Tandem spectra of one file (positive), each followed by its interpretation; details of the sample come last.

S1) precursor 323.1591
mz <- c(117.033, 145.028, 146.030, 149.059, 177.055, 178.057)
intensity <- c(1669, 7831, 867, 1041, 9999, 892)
label <- c("C8H5O+", "C9H5O2+", NA, "C9H9O2+", "C10H9O3+", NA)
Call: Ion C16H23N2O5+, likely [M+H]+ of C16H22N2O5; structure open. Likely class: Cinnamic acids and derivatives. Eluted at 252 s.
Structure candidates for C16H22N2O5 [M+H]+, most likely first: Feruloyl lysine, COc1cc(C=CC(=O)NCCCCC(N)C(=O)O)ccc1O (in silico): 12%; COc1cc(C=CC(=O)NC(CCCCN)C(=O)O)ccc1O (in silico): 3%; not listed: 85%

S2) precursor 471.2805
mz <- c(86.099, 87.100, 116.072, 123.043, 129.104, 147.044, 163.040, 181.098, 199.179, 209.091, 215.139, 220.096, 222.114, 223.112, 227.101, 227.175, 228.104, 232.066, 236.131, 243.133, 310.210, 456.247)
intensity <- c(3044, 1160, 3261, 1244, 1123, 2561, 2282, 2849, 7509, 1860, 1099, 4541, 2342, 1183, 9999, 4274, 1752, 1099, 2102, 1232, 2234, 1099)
label <- c(NA, NA, NA, "C7H7O2+", NA, "C9H7O2+", "C9H7O3+", NA, "C11H23N2O+", "C10H13N2O3+", "C10H19N2O3+", "C12H14NO3+", "C12H16NO3+", "C16H15O+", "C10H15N2O4+", "C12H23N2O2+", NA, NA, "C16H16N2+•", "C11H19N2O4+", "C16H28N3O3+", NA)
Call: Ion C22H39N4O7+, likely [M+H]+ of C22H38N4O7; structure open. Eluted at 269 s.
Structure candidates for C22H38N4O7 [M+H]+, most likely first: CC(C)CC(N)C(=O)NC(CC(C)C)C(=O)NC(CCC(=O)O)C(=O)N1CCCC1C(=O)O (in silico): 4%; CCC(C)C(NC(=O)C(N)CC(C)C)C(=O)NC(CCC(=O)O)C(=O)N1CCCC1C(=O)O (in silico): 4%; CCC(C)C(N)C(=O)NC(CC(C)C)C(=O)NC(CCC(=O)O)C(=O)N1CCCC1C(=O)O (in silico): 3%; not listed: 89%

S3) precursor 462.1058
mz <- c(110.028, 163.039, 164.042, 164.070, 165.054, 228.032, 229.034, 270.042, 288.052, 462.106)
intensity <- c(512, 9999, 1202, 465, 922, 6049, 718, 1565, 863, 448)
label <- c("C2H8NO2S+", "C9H7O3+", NA, "C9H10NO2+", "C9H9O3+", "C9H10NO4S+", NA, "C11H12NO5S+", "C11H14NO6S+", "C18H24NO11S+ (precursor)")
Call: Ion C18H24NO11S+, likely [M+H]+ of C18H23NO11S; structure open. Eluted at 227 s.

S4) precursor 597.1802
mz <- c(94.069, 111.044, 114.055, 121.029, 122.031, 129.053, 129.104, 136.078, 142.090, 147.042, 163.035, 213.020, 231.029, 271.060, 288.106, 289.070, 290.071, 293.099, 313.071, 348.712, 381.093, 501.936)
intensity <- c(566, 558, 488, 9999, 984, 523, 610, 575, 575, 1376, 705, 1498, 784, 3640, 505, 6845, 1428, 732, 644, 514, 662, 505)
label <- c(NA, "C6H7O2+", NA, "C7H5O2+", NA, NA, NA, NA, NA, NA, NA, NA, "C12H7O5+", "C15H11O5+", NA, "C15H13O6+", NA, "C15H17O6+", "C17H13O6+", NA, NA, NA)
Call: The ion is C27H33O15+. Eluted at 278 s.

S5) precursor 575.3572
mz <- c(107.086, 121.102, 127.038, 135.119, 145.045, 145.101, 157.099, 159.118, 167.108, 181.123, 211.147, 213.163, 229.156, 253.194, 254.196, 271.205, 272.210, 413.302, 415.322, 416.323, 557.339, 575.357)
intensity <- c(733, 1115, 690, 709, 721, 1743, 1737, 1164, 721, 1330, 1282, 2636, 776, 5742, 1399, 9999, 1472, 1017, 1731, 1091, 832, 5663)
label <- c("C8H11+", "C9H13+", "C6H7O3+", NA, NA, "C11H13+", NA, "C12H15+", NA, "C11H17O2+", "C16H19+", "C16H21+", NA, "C19H25+", NA, "C19H27O+", NA, "C27H41O3+", "C27H43O3+", NA, NA, "C33H51O8+ (precursor)")
Call: The ion is C33H51O8+. Eluted at 350 s.

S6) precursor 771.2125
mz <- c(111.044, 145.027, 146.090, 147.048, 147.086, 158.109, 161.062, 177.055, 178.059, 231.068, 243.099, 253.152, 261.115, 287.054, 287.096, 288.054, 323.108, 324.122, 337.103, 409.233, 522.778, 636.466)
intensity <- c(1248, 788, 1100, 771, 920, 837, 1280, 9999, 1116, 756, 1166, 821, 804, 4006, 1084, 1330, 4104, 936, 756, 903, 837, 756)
label <- c("C6H7O2+", "C9H5O2+", NA, NA, NA, NA, NA, "C10H9O3+", NA, NA, NA, NA, NA, "C15H11O6+", "C9H19O10+", NA, "C23H15O2+", NA, NA, NA, NA, NA)
Call: The ion is C37H39O18+. Likely class: Flavonoids. Eluted at 366 s.

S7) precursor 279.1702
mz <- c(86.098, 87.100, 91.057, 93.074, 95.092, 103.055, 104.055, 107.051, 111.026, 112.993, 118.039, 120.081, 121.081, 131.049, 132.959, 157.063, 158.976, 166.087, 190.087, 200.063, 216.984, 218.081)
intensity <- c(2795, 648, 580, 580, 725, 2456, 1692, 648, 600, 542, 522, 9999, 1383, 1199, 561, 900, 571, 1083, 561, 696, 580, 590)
label <- c(NA, NA, NA, NA, NA, "C8H7+", NA, NA, NA, NA, NA, "C8H10N+", NA, "C9H7O+", NA, NA, NA, NA, "C11H12NO2+", NA, NA, NA)
Call: Ion C15H23N2O3+, likely [M+H]+ of C15H22N2O3; structure open. Likely class: Carboxylic acids and derivatives. Eluted at 283 s.

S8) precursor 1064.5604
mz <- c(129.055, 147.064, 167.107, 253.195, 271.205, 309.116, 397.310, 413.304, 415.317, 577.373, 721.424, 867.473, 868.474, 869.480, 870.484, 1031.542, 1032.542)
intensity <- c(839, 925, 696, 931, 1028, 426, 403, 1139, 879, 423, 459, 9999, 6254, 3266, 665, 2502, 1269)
label <- c("C6H9O3+", "C6H11O4+", "C10H15O2+", "C19H25+", "C19H27O+", "C12H21O9+", "C27H41O2+", "C27H41O3+", "C27H43O3+", NA, "C32H65O17+", NA, NA, NA, NA, NA, "C50H82NO21+")
Call: The ion is C51H86NO22+. Eluted at 352 s.

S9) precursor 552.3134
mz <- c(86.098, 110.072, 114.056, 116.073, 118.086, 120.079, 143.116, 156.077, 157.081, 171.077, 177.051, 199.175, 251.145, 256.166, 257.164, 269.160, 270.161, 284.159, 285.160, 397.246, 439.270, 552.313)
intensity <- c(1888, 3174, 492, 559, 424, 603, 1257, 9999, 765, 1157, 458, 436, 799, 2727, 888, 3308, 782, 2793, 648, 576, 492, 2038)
label <- c(NA, "C5H8N3+", NA, NA, "C5H12NO2+", NA, NA, "C6H10N3O2+", NA, "C7H11N2O3+", NA, NA, "C7H19N6O4+", "C12H22N3O3+", "C16H21N2O+", NA, NA, NA, NA, NA, NA, "C25H42N7O7+ (precursor)")
Call: Ion C25H42N7O7+, likely [M+H]+ of C25H41N7O7; structure open. Likely class: Polypeptides. Eluted at 281 s.

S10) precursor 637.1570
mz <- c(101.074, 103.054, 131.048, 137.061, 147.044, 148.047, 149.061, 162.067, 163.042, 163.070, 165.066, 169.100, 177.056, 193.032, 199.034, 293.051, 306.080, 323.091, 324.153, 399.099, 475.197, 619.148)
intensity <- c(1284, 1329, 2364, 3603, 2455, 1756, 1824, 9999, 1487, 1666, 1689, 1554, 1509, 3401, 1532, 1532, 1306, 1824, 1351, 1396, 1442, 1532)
label <- c(NA, "C8H7+", NA, NA, "C9H7O2+", NA, "C6H10FO3+", NA, NA, NA, NA, NA, NA, NA, NA, NA, NA, NA, NA, NA, NA, "C28H21F2N8O7+")
Call: C28H23F2N8O8+ fits the precursor and fragments; [M+H]+ of C28H22F2N8O8. Structure not assigned. Eluted at 333 s.

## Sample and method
Species: Solanum tuberosum
Instrument: maXis Impact
Study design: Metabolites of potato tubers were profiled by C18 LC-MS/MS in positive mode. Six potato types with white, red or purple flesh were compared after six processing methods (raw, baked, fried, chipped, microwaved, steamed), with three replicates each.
Sample metadata: strain: All Red; flesh color: Red; method: C18 reversed-phase, positive polarity, maXis Impact; material: potato tuber; treatment: raw (unprocessed)
Project: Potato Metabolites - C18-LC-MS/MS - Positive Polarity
Keywords: Potato metabolites
